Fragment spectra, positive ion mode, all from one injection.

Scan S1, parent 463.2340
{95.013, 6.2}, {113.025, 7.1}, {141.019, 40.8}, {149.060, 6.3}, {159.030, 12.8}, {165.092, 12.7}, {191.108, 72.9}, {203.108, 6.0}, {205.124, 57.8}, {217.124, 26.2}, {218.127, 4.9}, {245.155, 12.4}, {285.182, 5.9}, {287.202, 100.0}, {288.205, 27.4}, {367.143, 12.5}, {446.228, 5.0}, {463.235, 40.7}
Composition C25H35O8+; not identified further. Eluted at 345 s.
Peaks: 95.013: C5H3O2+; 141.019: C6H5O4+; 149.060: C9H9O2+; 159.030: C6H7O5+; 165.092: C10H13O2+; 191.108: C12H15O2+; 203.108: C13H15O2+; 205.124: C13H17O2+; 217.124: C14H17O2+; 245.155: C16H21O2+; 287.202: C19H27O2+; 367.143: C18H23O8+ loss of C7H12; 463.235: precursor

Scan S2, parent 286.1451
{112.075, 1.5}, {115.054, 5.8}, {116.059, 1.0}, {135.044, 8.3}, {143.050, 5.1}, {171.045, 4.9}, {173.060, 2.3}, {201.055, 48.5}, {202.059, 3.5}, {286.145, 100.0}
Neutral formula C17H19NO3 ([M+H]+); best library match Piperine, SMILES O=C(C=CC=Cc1ccc2c(c1)OCO2)N1CCCCC1. Eluted at 346 s.
Peaks: 112.075: C6H10NO+ from *C(=O)N1CCCCC1; 115.054: C9H7+; 135.044: C8H7O2+; 143.050: C10H7O+; 171.045: C11H7O2+; 173.060: C11H9O2+ from *C=CC=Cc1ccc2c(c1)OCO2; 201.055: C12H9O3+ from *C(=O)C=CC=Cc1ccc2c(c1)OCO2; 286.145: precursor

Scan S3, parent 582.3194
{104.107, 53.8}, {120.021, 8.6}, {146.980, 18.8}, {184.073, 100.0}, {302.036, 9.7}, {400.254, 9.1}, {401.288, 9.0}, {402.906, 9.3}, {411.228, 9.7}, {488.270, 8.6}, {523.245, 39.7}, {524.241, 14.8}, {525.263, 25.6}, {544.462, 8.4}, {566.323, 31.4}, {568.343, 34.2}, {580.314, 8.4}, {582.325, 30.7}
Composition C28H50NNaO8P+; not identified further. Another ion of the same compound would help confirm this. Eluted at 359 s.
Peaks: 104.107: C5H14NO+; 411.228: C20H37NaO5P+; 523.245: C25H41NaO8P+ loss of C3H9N; 524.241: C24H40NNaO8P+ loss of C4H10; 525.263: C25H43NaO8P+ loss of C3H7N; 582.325: precursor

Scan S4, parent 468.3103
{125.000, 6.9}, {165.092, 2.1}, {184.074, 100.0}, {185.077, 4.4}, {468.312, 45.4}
Composition C22H47NO7P+; not identified further. Eluted at 376 s.
Peaks: 125.000: C2H6O4P+; 184.074: C5H15NO4P+; 468.312: precursor

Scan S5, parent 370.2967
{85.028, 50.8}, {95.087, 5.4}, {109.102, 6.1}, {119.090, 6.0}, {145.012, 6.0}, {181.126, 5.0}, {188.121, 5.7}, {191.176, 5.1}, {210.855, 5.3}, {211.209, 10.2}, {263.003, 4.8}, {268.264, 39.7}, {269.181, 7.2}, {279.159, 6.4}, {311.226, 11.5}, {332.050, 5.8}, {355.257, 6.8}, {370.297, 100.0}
Composition C21H40NO4+; not identified further. Eluted at 376 s.
Peaks: 85.028: C4H5O2+; 109.102: C8H13+; 188.121: C13H16O+•; 268.264: C17H34NO+; 370.297: precursor

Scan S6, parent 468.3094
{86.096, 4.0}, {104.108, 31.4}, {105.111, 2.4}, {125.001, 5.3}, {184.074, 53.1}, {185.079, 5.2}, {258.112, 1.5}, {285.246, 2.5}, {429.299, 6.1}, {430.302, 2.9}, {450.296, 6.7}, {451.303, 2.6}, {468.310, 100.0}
[M+H]+ of LPC 14:0, C22H46NO7P (rule-based lipid annotation). Eluted at 383 s.
Peaks: 104.108: C5H14NO+; 125.001: C2H6O4P+; 184.074: C5H15NO4P+; 285.246: C17H33O3+; 429.299: C20H46O7P+ loss of C2HN; 468.310: precursor

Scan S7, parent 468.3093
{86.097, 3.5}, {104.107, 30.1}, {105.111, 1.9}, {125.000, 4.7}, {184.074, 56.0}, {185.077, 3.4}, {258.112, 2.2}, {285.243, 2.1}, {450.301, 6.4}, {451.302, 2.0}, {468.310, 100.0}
[M+H]+ of LPC 14:0, C22H46NO7P (rule-based lipid annotation). Branching and the place of the chain on the backbone are not determined. Eluted at 385 s.
Peaks: 86.097: C5H12N+; 104.107: C5H14NO+; 125.000: C2H6O4P+; 184.074: C5H15NO4P+; 450.301: C22H45NO6P+ loss of H2O; 468.310: precursor

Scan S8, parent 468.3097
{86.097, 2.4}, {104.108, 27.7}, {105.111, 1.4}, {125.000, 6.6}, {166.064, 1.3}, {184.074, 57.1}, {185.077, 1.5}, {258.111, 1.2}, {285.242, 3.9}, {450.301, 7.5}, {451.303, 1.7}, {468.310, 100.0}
Fragments are those of a lysophosphatidylcholine. Mass fits LPC 14:0, C22H46NO7P, as [M+H]+. Eluted at 386 s.
Peaks: 86.097: C5H12N+; 104.108: C5H14NO+; 125.000: C2H6O4P+; 184.074: C5H15NO4P+; 285.242: C17H33O3+; 450.301: C22H45NO6P+ loss of H2O; 468.310: precursor

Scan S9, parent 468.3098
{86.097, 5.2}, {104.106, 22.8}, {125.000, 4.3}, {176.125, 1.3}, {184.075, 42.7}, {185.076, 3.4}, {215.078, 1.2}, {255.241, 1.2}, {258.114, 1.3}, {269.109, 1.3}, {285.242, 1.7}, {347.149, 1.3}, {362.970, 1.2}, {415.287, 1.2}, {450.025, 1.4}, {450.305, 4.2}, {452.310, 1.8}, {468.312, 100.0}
[M+H]+ of LPC 14:0, C22H46NO7P (rule-based lipid annotation). Eluted at 387 s.
Peaks: 86.097: C5H12N+; 125.000: C2H6O4P+; 184.075: C5H15NO4P+; 468.312: precursor

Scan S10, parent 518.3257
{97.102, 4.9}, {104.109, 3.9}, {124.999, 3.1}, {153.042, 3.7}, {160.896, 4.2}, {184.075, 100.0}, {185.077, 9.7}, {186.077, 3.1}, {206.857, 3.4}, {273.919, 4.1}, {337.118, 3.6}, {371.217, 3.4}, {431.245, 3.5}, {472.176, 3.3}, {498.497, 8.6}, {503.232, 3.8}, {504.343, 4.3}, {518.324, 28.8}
Level 3: LPC 18:3 | C26H48NO7P | [M+H]+. Eluted at 387 s.
Peaks: 97.102: C7H13+; 184.075: C5H15NO4P+; 518.324: precursor

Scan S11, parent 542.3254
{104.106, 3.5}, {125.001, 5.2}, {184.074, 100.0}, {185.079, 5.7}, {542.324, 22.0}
Lipid: LPC 20:5 (C28H48NO7P, [M+H]+). Eluted at 389 s.
Peaks: 125.001: C2H6O4P+; 184.074: C5H15NO4P+; 542.324: precursor

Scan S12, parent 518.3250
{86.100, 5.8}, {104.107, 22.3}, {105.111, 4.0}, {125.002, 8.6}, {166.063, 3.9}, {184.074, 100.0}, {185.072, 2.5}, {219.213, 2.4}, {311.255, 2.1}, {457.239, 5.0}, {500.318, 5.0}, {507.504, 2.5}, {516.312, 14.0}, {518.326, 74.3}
lysophosphatidylcholine; LPC 18:3; C26H48NO7P; [M+H]+. Eluted at 392 s.
Peaks: 104.107: C5H14NO+; 184.074: C5H15NO4P+; 500.318: C26H47NO6P+ loss of H2O; 518.326: precursor

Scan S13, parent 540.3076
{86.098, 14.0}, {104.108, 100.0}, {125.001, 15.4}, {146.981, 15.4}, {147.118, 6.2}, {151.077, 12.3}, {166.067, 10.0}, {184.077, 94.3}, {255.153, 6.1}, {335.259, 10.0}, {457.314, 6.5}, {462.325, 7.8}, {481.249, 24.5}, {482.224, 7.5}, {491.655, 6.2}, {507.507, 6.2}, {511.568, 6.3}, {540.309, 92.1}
Composition C26H48NNaO7P+; not identified further. Another ion of the same compound would help confirm this. Eluted at 395 s.
Peaks: 104.108: C5H14NO+; 147.118: C11H15+; 151.077: C9H11O2+; 184.077: C12H10NO+; 335.259: C21H35O3+; 540.309: precursor

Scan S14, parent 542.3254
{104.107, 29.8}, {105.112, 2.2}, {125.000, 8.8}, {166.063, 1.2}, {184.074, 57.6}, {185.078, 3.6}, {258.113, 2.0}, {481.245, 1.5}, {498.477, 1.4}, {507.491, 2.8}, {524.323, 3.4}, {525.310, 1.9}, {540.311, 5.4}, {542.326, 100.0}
LPC 20:5, C28H48NO7P, [M+H]+; lysophosphatidylcholine by its class-specific fragments. Eluted at 395 s.
Peaks: 104.107: C5H14NO+; 125.000: C2H6O4P+; 184.074: C5H15NO4P+; 542.326: precursor

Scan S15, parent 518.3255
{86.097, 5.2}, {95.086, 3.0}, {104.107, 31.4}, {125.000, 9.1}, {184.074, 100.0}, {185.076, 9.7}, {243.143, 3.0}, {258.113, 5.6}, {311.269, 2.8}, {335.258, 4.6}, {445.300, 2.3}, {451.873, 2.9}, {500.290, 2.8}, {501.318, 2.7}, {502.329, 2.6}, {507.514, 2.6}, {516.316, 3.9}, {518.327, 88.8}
Level 3: LPC 18:3 | C26H48NO7P | [M+H]+. Eluted at 396 s.
Peaks: 86.097: C5H12N+; 104.107: C5H14NO+; 125.000: C2H6O4P+; 184.074: C5H15NO4P+; 335.258: C21H35O3+; 518.327: precursor

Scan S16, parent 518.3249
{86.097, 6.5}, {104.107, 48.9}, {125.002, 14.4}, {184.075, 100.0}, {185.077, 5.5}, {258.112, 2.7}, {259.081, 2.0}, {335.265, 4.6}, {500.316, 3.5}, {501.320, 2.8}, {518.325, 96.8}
Lipid: LPC 18:3 (C26H48NO7P, [M+H]+). Eluted at 398 s.
Peaks: 86.097: C5H12N+; 104.107: C5H14NO+; 184.075: C5H15NO4P+; 518.325: precursor

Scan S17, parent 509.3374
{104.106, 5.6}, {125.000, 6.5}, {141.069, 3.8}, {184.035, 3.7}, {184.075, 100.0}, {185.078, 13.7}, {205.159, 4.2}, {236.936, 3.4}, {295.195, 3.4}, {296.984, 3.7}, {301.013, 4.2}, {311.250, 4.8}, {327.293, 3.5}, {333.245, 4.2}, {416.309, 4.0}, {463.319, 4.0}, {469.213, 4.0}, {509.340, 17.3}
Composition C24H50N2O7P+; not identified further. Eluted at 399 s.
Possible structures for C24H49N2O7P [M+H]+ (probability): 0.30 CCCCCCCCCCCCCCCC(=O)NC(COP(=O)([O-])OCC[N+](C)(C)C)C(=O)O; 0.70 none of these
Peaks: 184.075: C5H15NO4P+; 205.159: C14H21O+; 333.245: C21H33O3+; 509.340: precursor

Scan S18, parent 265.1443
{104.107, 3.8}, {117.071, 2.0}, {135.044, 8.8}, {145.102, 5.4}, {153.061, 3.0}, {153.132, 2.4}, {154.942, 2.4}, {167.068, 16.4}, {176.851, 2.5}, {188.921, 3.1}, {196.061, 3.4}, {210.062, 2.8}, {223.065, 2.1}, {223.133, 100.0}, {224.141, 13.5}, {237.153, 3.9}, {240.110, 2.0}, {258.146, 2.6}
Composition C15H21O4+; not identified further. Eluted at 408 s.
Peaks: 145.102: C11H13+; 223.133: C13H19O3+ loss of C2H2O; 224.141: C13H20O3+•

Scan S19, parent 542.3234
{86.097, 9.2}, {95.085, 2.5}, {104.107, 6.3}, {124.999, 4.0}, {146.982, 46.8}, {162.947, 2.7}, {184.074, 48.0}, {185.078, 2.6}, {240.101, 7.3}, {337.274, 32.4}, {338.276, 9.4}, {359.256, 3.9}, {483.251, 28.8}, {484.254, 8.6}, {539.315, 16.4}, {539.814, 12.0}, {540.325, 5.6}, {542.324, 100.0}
Composition C26H50NNaO7P+; not identified further. Eluted at 412 s.
Peaks: 86.097: C5H12N+; 95.085: C7H11+; 104.107: C5H14NO+; 146.982: C2H5NaO4P+; 359.256: C21H36NaO3+; 483.251: C23H41NaO7P+ loss of C3H9N; 542.324: precursor

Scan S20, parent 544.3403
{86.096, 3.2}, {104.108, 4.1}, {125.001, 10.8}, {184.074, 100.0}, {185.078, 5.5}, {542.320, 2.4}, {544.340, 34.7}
[M+H]+ of LPC 20:4, C28H50NO7P (rule-based lipid annotation). Double-bond position and branching are not determined. Eluted at 416 s.
Peaks: 104.108: C5H14NO+; 125.001: C2H6O4P+; 184.074: C5H15NO4P+; 544.340: precursor

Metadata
Sample origin: Homo sapiens
MS platform: maXis 4G
Preparation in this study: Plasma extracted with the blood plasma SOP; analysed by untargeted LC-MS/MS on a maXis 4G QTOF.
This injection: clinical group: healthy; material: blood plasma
Project: Nobel twin study blood plasma
